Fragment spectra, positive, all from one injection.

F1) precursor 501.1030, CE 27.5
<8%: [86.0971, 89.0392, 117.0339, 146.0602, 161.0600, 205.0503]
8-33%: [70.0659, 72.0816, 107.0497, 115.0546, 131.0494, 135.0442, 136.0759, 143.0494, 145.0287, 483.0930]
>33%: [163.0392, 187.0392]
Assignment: Composition C24H21O12+; not identified further.
Annotated peaks: 483.0930 C24H19O11+; 205.0503 C11H9O4+; 187.0392 C11H7O3+; 163.0392 C9H7O3+; 161.0600 C10H9O2+; 145.0287 C9H5O2+; 143.0494 C10H7O+; 135.0442 C8H7O2+; 131.0494 C9H7O+; 117.0339 C8H5O+; 115.0546 C9H7+; 107.0497 C7H7O+; 89.0392 C7H5+

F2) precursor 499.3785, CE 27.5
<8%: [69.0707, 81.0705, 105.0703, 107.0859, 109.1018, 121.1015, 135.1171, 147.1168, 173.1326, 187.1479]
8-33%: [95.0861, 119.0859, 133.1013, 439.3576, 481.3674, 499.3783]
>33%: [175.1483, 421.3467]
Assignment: Composition C32H51O4+; not identified further.
Annotated peaks: 499.3783 precursor; 481.3674 C32H49O3+; 439.3576 C30H47O2+; 421.3467 C30H45O+; 187.1479 C14H19+; 175.1483 C13H19+; 173.1326 C13H17+; 147.1168 C11H15+; 135.1171 C10H15+; 133.1013 C10H13+; 121.1015 C9H13+; 119.0859 C9H11+; 109.1018 C8H13+; 107.0859 C8H11+; 105.0703 C8H9+; 95.0861 C7H11+; 81.0705 C6H9+; 69.0707 C5H9+

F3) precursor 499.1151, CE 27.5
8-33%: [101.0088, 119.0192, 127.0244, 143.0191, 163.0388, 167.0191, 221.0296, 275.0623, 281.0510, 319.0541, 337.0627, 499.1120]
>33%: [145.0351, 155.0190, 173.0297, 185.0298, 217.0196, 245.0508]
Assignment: No annotation.

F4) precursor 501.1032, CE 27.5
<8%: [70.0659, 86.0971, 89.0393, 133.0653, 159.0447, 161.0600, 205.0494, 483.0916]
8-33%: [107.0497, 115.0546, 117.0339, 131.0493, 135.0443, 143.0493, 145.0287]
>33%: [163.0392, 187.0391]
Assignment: Composition C24H21O12+; not identified further.
Annotated peaks: 483.0916 C24H19O11+; 205.0494 C11H9O4+; 187.0391 C11H7O3+; 163.0392 C9H7O3+; 161.0600 C10H9O2+; 145.0287 C9H5O2+; 143.0493 C10H7O+; 135.0443 C8H7O2+; 131.0493 C9H7O+; 117.0339 C8H5O+; 115.0546 C9H7+; 107.0497 C7H7O+; 89.0393 C7H5+

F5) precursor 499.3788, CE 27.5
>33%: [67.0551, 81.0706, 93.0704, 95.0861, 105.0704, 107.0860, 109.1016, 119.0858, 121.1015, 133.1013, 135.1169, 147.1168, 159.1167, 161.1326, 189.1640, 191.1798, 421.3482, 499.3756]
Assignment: [M+H]+ of C32H50O4. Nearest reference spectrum 2a-Acetoxy-3,22-stictandione, CC(=O)OC1CC2(C)C(CCC3(C)C2CCC2C4(C)CCC(C)(C)C(=O)C4CCC23C)C(C)(C)C1=O; the fit is partial, so an isomer is as likely.
Annotated peaks: 499.3756 precursor; 421.3482 C30H45O+; 191.1798 C14H23+; 189.1640 C14H21+; 161.1326 C12H17+; 159.1167 C12H15+; 147.1168 C11H15+; 135.1169 C10H15+; 133.1013 C10H13+; 121.1015 C9H13+; 119.0858 C9H11+; 109.1016 C8H13+; 107.0860 C8H11+; 105.0704 C8H9+; 95.0861 C7H11+; 93.0704 C7H9+; 81.0706 C6H9+; 67.0551 C5H7+

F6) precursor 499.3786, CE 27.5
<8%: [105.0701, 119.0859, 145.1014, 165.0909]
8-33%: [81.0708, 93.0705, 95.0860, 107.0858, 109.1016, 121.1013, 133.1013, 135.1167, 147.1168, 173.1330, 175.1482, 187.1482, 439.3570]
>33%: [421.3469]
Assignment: Composition C32H51O4+; not identified further. Likely class: Prenol lipids.
Annotated peaks: 439.3570 C30H47O2+; 421.3469 C30H45O+; 187.1482 C14H19+; 175.1482 C13H19+; 173.1330 C13H17+; 165.0909 C10H13O2+; 147.1168 C11H15+; 145.1014 C11H13+; 135.1167 C10H15+; 133.1013 C10H13+; 121.1013 C9H13+; 119.0859 C9H11+; 109.1016 C8H13+; 107.0858 C8H11+; 105.0701 C8H9+; 95.0860 C7H11+; 93.0705 C7H9+; 81.0708 C6H9+

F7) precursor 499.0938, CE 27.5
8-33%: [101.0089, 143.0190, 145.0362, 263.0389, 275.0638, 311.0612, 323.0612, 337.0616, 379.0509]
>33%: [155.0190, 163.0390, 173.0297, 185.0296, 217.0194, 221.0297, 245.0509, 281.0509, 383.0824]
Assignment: Unknown.

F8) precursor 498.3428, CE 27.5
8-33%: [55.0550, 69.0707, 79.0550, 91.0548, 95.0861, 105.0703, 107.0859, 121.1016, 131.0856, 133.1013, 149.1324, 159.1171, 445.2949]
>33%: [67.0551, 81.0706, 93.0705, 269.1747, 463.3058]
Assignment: Ion C27H48NO7+, likely [M+NH4]+ of C27H44O7; structure open.
Annotated peaks: 463.3058 C27H43O6+; 445.2949 C27H41O5+; 269.1747 C15H25O4+; 159.1171 C12H15+; 149.1324 C11H17+; 133.1013 C10H13+; 131.0856 C10H11+; 121.1016 C9H13+; 107.0859 C8H11+; 105.0703 C8H9+; 95.0861 C7H11+; 93.0705 C7H9+; 91.0548 C7H7+; 81.0706 C6H9+; 79.0550 C6H7+; 69.0707 C5H9+; 67.0551 C5H7+; 55.0550 C4H7+

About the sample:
Source given for the study: Ficus carica
Acquired on: Q Exactive
Title: Reference metabolome of Ficus carica, several tissues, redundant spectra removed
